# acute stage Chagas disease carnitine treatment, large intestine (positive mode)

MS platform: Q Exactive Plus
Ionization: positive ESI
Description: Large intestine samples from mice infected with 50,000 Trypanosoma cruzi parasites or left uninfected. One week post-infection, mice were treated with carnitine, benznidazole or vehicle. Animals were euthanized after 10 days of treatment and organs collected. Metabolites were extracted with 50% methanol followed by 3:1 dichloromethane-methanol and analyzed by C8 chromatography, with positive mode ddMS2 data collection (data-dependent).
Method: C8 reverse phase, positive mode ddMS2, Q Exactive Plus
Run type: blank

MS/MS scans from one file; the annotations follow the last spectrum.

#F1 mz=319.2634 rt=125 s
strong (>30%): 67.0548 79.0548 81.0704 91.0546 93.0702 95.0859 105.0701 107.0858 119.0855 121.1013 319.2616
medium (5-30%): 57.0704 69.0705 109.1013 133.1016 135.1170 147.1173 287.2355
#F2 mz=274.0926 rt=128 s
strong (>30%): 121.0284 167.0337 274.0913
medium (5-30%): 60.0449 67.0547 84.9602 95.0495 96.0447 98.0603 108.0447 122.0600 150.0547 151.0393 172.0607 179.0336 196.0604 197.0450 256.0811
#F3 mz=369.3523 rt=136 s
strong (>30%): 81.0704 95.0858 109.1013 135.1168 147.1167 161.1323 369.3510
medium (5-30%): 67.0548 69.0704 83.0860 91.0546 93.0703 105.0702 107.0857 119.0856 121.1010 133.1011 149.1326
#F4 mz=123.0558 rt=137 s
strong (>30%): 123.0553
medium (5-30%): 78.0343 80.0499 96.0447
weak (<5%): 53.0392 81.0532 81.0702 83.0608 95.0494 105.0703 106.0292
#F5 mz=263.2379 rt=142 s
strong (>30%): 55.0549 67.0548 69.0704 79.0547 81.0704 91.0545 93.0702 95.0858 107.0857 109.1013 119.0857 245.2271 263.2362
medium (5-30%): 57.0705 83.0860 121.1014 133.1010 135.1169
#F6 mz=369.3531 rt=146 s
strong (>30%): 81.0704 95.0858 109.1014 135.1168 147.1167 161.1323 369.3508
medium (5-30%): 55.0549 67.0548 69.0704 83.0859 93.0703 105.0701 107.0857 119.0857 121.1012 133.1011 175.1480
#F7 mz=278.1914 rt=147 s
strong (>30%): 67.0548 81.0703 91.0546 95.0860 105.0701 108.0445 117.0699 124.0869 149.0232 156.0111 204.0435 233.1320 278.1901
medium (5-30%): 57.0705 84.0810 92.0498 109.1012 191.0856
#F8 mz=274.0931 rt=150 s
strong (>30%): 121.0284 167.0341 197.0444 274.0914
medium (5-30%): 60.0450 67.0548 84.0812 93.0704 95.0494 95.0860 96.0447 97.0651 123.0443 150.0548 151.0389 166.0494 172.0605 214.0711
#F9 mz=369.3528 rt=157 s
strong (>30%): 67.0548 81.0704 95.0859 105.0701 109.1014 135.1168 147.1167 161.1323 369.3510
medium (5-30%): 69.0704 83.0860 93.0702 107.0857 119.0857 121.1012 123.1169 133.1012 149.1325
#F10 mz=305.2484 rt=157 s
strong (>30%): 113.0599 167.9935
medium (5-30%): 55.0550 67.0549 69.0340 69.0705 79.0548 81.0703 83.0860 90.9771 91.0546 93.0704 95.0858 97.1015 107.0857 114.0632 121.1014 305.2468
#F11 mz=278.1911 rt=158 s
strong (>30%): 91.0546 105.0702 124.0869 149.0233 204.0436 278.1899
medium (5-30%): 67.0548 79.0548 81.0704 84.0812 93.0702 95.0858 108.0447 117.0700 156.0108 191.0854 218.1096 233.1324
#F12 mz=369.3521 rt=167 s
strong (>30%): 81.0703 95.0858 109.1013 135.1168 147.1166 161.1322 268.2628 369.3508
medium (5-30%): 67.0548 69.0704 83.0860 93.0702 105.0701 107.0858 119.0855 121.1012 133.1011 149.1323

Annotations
F1 (319.2634): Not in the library, but it fragments like FA 20:4 offset by +14.0157 = +CH2. So [M+H]+ of C21H34O2. Suggests one more CH2 (methylated form or homolog). The link is tentative.
Assigned peaks: 57.0704 C4H9+; 67.0548 C5H7+; 69.0705 C5H9+; 79.0548 C6H7+; 81.0704 C6H9+; 91.0546 C7H7+; 93.0702 C7H9+; 95.0859 C7H11+; 105.0701 C8H9+; 107.0858 C8H11+; 109.1013 C8H13+; 119.0855 C9H11+; 121.1013 C9H13+ (C12H22O2 lost); 133.1016 C10H13+ (C11H22O2 lost); 135.1170 C10H15+ (C11H20O2 lost); 147.1173 C11H15+ (C10H20O2 lost); 319.2616 precursor
F2 (274.0926): The ion is C11H16NO7+. Class: Organooxygen compounds. May be an in-source fragment.
Assigned peaks: 60.0449 C2H6NO+; 67.0547 C5H7+; 95.0495 C6H7O+ (C5H9NO6 lost); 96.0447 C5H6NO+ (C6H10O6 lost); 98.0603 C5H8NO+ (C6H8O6 lost); 108.0447 C6H6NO+ (C5H10O6 lost); 121.0284 C7H5O2+ (C4H11NO5 lost); 122.0600 C7H8NO+ (C4H8O6 lost); 150.0547 C8H8NO2+ (C3H8O5 lost); 151.0393 C8H7O3+ (C3H9NO4 lost); 167.0337 C8H7O4+ (C3H9NO3 lost); 172.0607 C7H10NO4+ (C4H6O3 lost); 179.0336 C9H7O4+ (C2H9NO3 lost); 196.0604 C9H10NO4+ (C2H6O3 lost); 197.0450 C9H9O5+ (C2H7NO2 lost); 274.0913 precursor
F3 (369.3523): The ion is C27H45+. Class: Steroids and steroid derivatives.
Assigned peaks: 67.0548 C5H7+; 69.0704 C5H9+; 81.0704 C6H9+; 83.0860 C6H11+; 91.0546 C7H7+; 93.0703 C7H9+; 95.0858 C7H11+; 105.0702 C8H9+; 107.0857 C8H11+; 109.1013 C8H13+; 119.0856 C9H11+; 121.1010 C9H13+; 133.1011 C10H13+; 135.1168 C10H15+; 147.1167 C11H15+; 149.1326 C11H17+; 161.1323 C12H17+; 369.3510 precursor
F4 (123.0558): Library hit: Nicotinamide; C6H6N2O; [M+H]+; NC(=O)c1cccnc1. The isomer Isonicotinamide (NC(=O)c1ccncc1) fits about as well.
Assigned peaks: 53.0392 C4H5+ (C2H2N2O lost); 78.0343 C5H4N+ (CH3NO lost); 80.0499 C5H6N+ (HNCO lost); 96.0447 C5H6NO+ (HCN lost); 106.0292 C6H4NO+ (NH3 lost); 123.0553 precursor
F5 (263.2379): Lipid FA 18:2 (C18H32O2, [M+H-H2O]+), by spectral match.
Assigned peaks: 55.0549 C4H7+; 57.0705 C4H9+; 67.0548 C5H7+ (C13H24O lost); 69.0704 C5H9+ (C13H22O lost); 79.0547 C6H7+ (C12H24O lost); 81.0704 C6H9+ (C12H22O lost); 83.0860 C6H11+ (C12H20O lost); 91.0545 C7H7+ (C11H24O lost); 93.0702 C7H9+ (C11H22O lost); 95.0858 C7H11+ (C11H20O lost); 107.0857 C8H11+ (C10H20O lost); 109.1013 C8H13+ (C10H18O lost); 119.0857 C9H11+ (C9H20O lost); 121.1014 C9H13+ (C9H18O lost); 133.1010 C10H13+ (C8H18O lost); 135.1169 C10H15+ (C8H16O lost); 263.2362 precursor
F6 (369.3531): The ion is C27H45+.
Assigned peaks: 55.0549 C4H7+; 67.0548 C5H7+; 69.0704 C5H9+; 81.0704 C6H9+; 83.0859 C6H11+; 93.0703 C7H9+; 95.0858 C7H11+; 105.0701 C8H9+; 107.0857 C8H11+; 109.1014 C8H13+; 119.0857 C9H11+; 121.1012 C9H13+; 133.1011 C10H13+; 135.1168 C10H15+; 147.1167 C11H15+; 161.1323 C12H17+; 175.1480 C13H19+ (C14H26 lost); 369.3508 precursor
F7 (278.1914): The ion is C20H24N+.
Assigned peaks: 57.0705 C4H9+; 67.0548 C5H7+; 81.0703 C6H9+ (C14H15N lost); 84.0810 C5H10N+ (C15H14 lost); 91.0546 C7H7+ (C13H17N lost); 92.0498 C6H6N+ (C14H18 lost); 95.0860 C7H11+ (C13H13N lost); 105.0701 C8H9+ (C12H15N lost); 109.1012 C8H13+ (C12H11N lost); 117.0699 C9H9+ (C11H15N lost); 191.0856 C15H11+ (C5H13N lost); 278.1901 precursor
F8 (274.0931): The ion is C11H16NO7+.
Assigned peaks: 60.0450 C2H6NO+; 67.0548 C5H7+; 84.0812 C5H10N+ (C6H6O7 lost); 93.0704 C7H9+ (C4H7NO7 lost); 95.0494 C6H7O+ (C5H9NO6 lost); 95.0860 C7H11+ (C4H5NO7 lost); 96.0447 C5H6NO+ (C6H10O6 lost); 97.0651 C6H9O+ (C5H7NO6 lost); 121.0284 C7H5O2+ (C4H11NO5 lost); 123.0443 C7H7O2+ (C4H9NO5 lost); 150.0548 C8H8NO2+ (C3H8O5 lost); 151.0389 C8H7O3+ (C3H9NO4 lost); 166.0494 C8H8NO3+ (C3H8O4 lost); 167.0341 C8H7O4+ (C3H9NO3 lost); 172.0605 C7H10NO4+ (C4H6O3 lost); 197.0444 C9H9O5+ (C2H7NO2 lost); 214.0711 C9H12NO5+ (C2H4O2 lost); 274.0914 precursor
F9 (369.3528): The ion is C27H45+. Class: Steroids and steroid derivatives.
Assigned peaks: 67.0548 C5H7+; 69.0704 C5H9+; 81.0704 C6H9+; 83.0860 C6H11+; 93.0702 C7H9+; 95.0859 C7H11+; 105.0701 C8H9+; 107.0857 C8H11+; 109.1014 C8H13+; 119.0857 C9H11+; 121.1012 C9H13+; 123.1169 C9H15+; 133.1012 C10H13+; 135.1168 C10H15+; 147.1167 C11H15+; 149.1325 C11H17+; 161.1323 C12H17+; 369.3510 precursor
F10 (305.2484): The ion is C20H33O2+.
Assigned peaks: 55.0550 C4H7+; 67.0549 C5H7+; 69.0340 C4H5O+; 69.0705 C5H9+; 79.0548 C6H7+; 81.0703 C6H9+; 83.0860 C6H11+; 91.0546 C7H7+; 93.0704 C7H9+; 95.0858 C7H11+; 97.1015 C7H13+; 107.0857 C8H11+ (C12H22O2 lost); 113.0599 C6H9O2+ (C14H24 lost); 121.1014 C9H13+ (C11H20O2 lost); 305.2468 precursor
F11 (278.1911): The ion is C20H24N+.
Assigned peaks: 67.0548 C5H7+; 79.0548 C6H7+ (C14H17N lost); 81.0704 C6H9+ (C14H15N lost); 84.0812 C5H10N+ (C15H14 lost); 91.0546 C7H7+ (C13H17N lost); 93.0702 C7H9+ (C13H15N lost); 95.0858 C7H11+ (C13H13N lost); 105.0702 C8H9+ (C12H15N lost); 117.0700 C9H9+ (C11H15N lost); 191.0854 C15H11+ (C5H13N lost); 218.1096 C17H14+•; 233.1324 C18H17+ (C2H7N lost); 278.1899 precursor
F12 (369.3521): The ion is C27H45+. Class: Steroids and steroid derivatives. (p = 1.00).
Assigned peaks: 67.0548 C5H7+; 69.0704 C5H9+; 81.0703 C6H9+; 83.0860 C6H11+; 93.0702 C7H9+; 95.0858 C7H11+; 105.0701 C8H9+; 107.0858 C8H11+; 109.1013 C8H13+; 119.0855 C9H11+; 121.1012 C9H13+; 133.1011 C10H13+; 135.1168 C10H15+; 147.1166 C11H15+; 149.1323 C11H17+; 161.1322 C12H17+; 369.3508 precursor
Structure candidates, most likely first: Cholestan-3-One, CC(C)CCCC(C)C1CCC2C3CCC4CC(=O)CCC4(C)C3CCC12C as [M+H-H2O]+: 18%; 5-beta-cholestan-3-beta,6-beta-diol, CC(C)CCCC(C)C1CCC2C3CC(O)C4CC(O)CCC4(C)C3CCC12C as [M+H-2H2O]+: 7%; 5beta-cholestane-3alpha,7alpha-diol, CC(C)CCCC(C)C1CCC2C3C(O)CC4CC(O)CCC4(C)C3CCC12C as [M+H-2H2O]+: 6%; 5alpha-Hydroxycholesterol, CC(C)CCCC(C)C1CCC2C3CCC4(O)CC(O)CCC4(C)C3CCC12C as [M+H-2H2O]+: 6%; CC(C)CCCC(C)C1CCC2C3CCC4CC(O)CC(O)C4(C)C3CCC12C as [M+H-2H2O]+: 5%; none of these: 58%
